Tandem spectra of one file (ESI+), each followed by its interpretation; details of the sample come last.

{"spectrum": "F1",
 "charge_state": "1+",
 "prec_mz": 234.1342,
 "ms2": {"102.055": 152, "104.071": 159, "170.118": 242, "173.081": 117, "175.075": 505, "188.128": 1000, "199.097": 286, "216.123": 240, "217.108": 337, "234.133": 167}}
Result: C10H20NO5+; most likely C10H19NO5 as [M+H]+. No structure assigned. Observed at 185 s.
Annotated peaks: 234.133: C10H20NO5+ (precursor); 217.108: C10H17O5+ loss of NH3; 216.123: C10H18NO4+ loss of H2O; 199.097: C10H15O4+ loss of H2O + NH3; 188.128: C9H18NO3+ loss of CH2O2; 173.081: C8H13O4+ loss of C2H7NO; 170.118: C9H16NO2+ loss of CH2O2 + H2O; 104.071: C4H10NO2+; 102.055: C4H8NO2+

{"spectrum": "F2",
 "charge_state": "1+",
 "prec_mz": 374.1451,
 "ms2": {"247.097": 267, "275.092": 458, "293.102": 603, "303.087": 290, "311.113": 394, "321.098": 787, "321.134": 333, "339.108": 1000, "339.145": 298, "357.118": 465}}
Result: C16H24NO9+; most likely C16H20O9 as [M+NH4]+. No structure assigned. Observed at 183 s.
Annotated peaks: 357.118: C16H21O9+ loss of NH3; 339.108: C16H19O8+ loss of H2O + NH3; 321.098: C16H17O7+ loss of 2 H2O + NH3; 311.113: C15H19O7+ loss of CH5NO2; 303.087: C16H15O6+ loss of H9NO3; 293.102: C15H17O6+ loss of CH7NO3; 275.092: C15H15O5+ loss of CH9NO4; 247.097: C14H15O4+

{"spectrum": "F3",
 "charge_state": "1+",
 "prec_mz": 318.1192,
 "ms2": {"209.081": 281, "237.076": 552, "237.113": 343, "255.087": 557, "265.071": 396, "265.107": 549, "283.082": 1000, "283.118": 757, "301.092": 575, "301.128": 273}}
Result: C13H20NO8+; most likely C13H16O8 as [M+NH4]+. No structure assigned. Observed at 184 s.
Annotated peaks: 301.092: C13H17O8+ loss of NH3; 283.082: C13H15O7+ loss of H2O + NH3; 265.071: C13H13O6+ loss of 2 H2O + NH3; 255.087: C12H15O6+ loss of CH5NO2; 237.076: C12H13O5+ loss of CH7NO3; 209.081: C11H13O4+

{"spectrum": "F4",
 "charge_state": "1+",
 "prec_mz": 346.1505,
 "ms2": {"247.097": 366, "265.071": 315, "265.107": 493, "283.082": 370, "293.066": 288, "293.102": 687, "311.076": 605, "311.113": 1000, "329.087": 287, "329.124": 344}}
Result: C15H24NO8+; most likely C15H20O8 as [M+NH4]+. No structure assigned. Observed at 180 s.
Annotated peaks: 329.124: C15H21O8+ loss of NH3; 311.113: C15H19O7+ loss of H2O + NH3; 293.102: C15H17O6+ loss of 2 H2O + NH3; 283.082: C13H15O7+ loss of C2H9NO; 265.107: C14H17O5+ loss of CH7NO3; 265.071: C13H13O6+ loss of C2H11NO2; 247.097: C14H15O4+ loss of CH9NO4

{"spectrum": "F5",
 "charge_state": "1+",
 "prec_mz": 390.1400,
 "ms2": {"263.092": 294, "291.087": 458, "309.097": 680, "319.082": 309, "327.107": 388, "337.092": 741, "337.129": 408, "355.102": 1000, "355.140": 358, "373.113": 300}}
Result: C16H24NO10+; most likely C16H20O10 as [M+NH4]+. No structure assigned. Observed at 183 s.
Annotated peaks: 373.113: C16H21O10+ loss of NH3; 355.102: C16H19O9+ loss of H2O + NH3; 337.092: C16H17O8+ loss of 2 H2O + NH3; 327.107: C15H19O8+ loss of CH5NO2; 319.082: C16H15O7+ loss of H9NO3; 309.097: C15H17O7+ loss of CH7NO3; 291.087: C15H15O6+ loss of CH9NO4; 263.092: C14H15O5+

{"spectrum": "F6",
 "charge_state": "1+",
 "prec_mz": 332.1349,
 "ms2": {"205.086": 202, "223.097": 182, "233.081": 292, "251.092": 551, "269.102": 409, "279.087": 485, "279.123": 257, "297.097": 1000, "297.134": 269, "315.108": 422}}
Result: C14H22NO8+; most likely C14H18O8 as [M+NH4]+. No structure assigned. Observed at 180 s.
Annotated peaks: 315.108: C14H19O8+ loss of NH3; 297.097: C14H17O7+ loss of H2O + NH3; 279.087: C14H15O6+ loss of 2 H2O + NH3; 269.102: C13H17O6+ loss of CH5NO2; 251.092: C13H15O5+ loss of CH7NO3; 233.081: C13H13O4+ loss of CH9NO4; 223.097: C12H15O4+; 205.086: C12H13O3+

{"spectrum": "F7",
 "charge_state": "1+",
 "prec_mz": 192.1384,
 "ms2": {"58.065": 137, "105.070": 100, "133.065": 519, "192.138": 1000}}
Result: Ion formula C12H18NO+; adduct and structure open. Observed at 182 s.
Candidates for C12H18NO [M]+, with the chance of each: (4-acetylphenyl)methyl-trimethylazanium, CC(=O)c1ccc(C[N+](C)(C)C)cc1 (30%); something else (70%)
Annotated peaks: 192.138: C12H18NO+ (precursor); 133.065: C9H9O+ loss of C3H9N; 105.070: C8H9+ loss of C4H9NO; 58.065: C3H8N+

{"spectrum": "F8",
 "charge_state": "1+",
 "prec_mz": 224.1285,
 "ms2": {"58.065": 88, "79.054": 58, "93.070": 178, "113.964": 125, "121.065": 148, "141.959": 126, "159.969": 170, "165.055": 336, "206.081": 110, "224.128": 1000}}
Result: Ion formula C12H18NO3+; adduct and structure open. Observed at 184 s.
Annotated peaks: 224.128: C12H18NO3+ (precursor); 165.055: C9H9O3+ loss of C3H9N; 121.065: C8H9O+; 93.070: C7H9+; 79.054: C6H7+; 58.065: C3H8N+

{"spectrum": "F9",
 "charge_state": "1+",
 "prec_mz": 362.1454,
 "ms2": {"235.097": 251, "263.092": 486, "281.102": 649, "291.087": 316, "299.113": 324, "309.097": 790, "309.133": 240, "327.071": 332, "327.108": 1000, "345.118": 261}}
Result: C15H24NO9+; most likely C15H20O9 as [M+NH4]+. No structure assigned. Observed at 181 s.
Annotated peaks: 345.118: C15H21O9+ loss of NH3; 327.108: C15H19O8+ loss of H2O + NH3; 309.097: C15H17O7+ loss of 2 H2O + NH3; 299.113: C14H19O7+ loss of CH5NO2; 291.087: C15H15O6+ loss of H9NO3; 281.102: C14H17O6+ loss of CH7NO3; 263.092: C14H15O5+ loss of CH9NO4; 235.097: C13H15O4+

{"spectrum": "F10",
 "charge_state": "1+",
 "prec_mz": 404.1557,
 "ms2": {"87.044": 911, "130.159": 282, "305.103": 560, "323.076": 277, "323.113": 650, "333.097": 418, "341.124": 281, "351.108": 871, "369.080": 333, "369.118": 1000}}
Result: Ion formula C17H26NO10+; adduct and structure open. Observed at 184 s.
Annotated peaks: 369.118: C17H21O9+ loss of H2O + NH3; 351.108: C17H19O8+ loss of 2 H2O + NH3; 341.124: C16H21O8+ loss of CH5NO2; 333.097: C17H17O7+ loss of H9NO3; 323.113: C16H19O7+ loss of CH7NO3; 323.076: C15H15O8+ loss of C2H11NO2; 305.103: C16H17O6+ loss of CH9NO4; 87.044: C4H7O2+

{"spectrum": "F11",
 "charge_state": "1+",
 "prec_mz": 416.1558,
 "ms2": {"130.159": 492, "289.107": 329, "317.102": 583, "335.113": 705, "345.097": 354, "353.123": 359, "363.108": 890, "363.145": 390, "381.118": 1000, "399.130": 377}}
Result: Ion formula C18H26NO10+; adduct and structure open. Observed at 185 s.
Annotated peaks: 399.130: C18H23O10+ loss of NH3; 381.118: C18H21O9+ loss of H2O + NH3; 363.108: C18H19O8+ loss of 2 H2O + NH3; 353.123: C17H21O8+ loss of CH5NO2; 345.097: C18H17O7+ loss of H9NO3; 335.113: C17H19O7+ loss of CH7NO3; 317.102: C17H17O6+ loss of CH9NO4; 289.107: C16H17O5+

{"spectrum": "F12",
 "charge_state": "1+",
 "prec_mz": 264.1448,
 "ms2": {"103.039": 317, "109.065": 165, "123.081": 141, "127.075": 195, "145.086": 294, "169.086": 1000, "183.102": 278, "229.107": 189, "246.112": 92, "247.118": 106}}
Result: Ion formula C11H22NO6+; adduct and structure open. Observed at 183 s.
Annotated peaks: 247.118: C11H19O6+ loss of NH3; 229.107: C11H17O5+ loss of H2O + NH3; 183.102: C10H15O3+ loss of CH7NO3; 169.086: C9H13O3+ loss of C2H9NO3; 145.086: C7H13O3+; 127.075: C7H11O2+; 123.081: C8H11O+; 109.065: C7H9O+; 103.039: C4H7O3+

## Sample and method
Source given for the study: Cyanobacteria
Mass spectrometer: Q Exactive
Preparation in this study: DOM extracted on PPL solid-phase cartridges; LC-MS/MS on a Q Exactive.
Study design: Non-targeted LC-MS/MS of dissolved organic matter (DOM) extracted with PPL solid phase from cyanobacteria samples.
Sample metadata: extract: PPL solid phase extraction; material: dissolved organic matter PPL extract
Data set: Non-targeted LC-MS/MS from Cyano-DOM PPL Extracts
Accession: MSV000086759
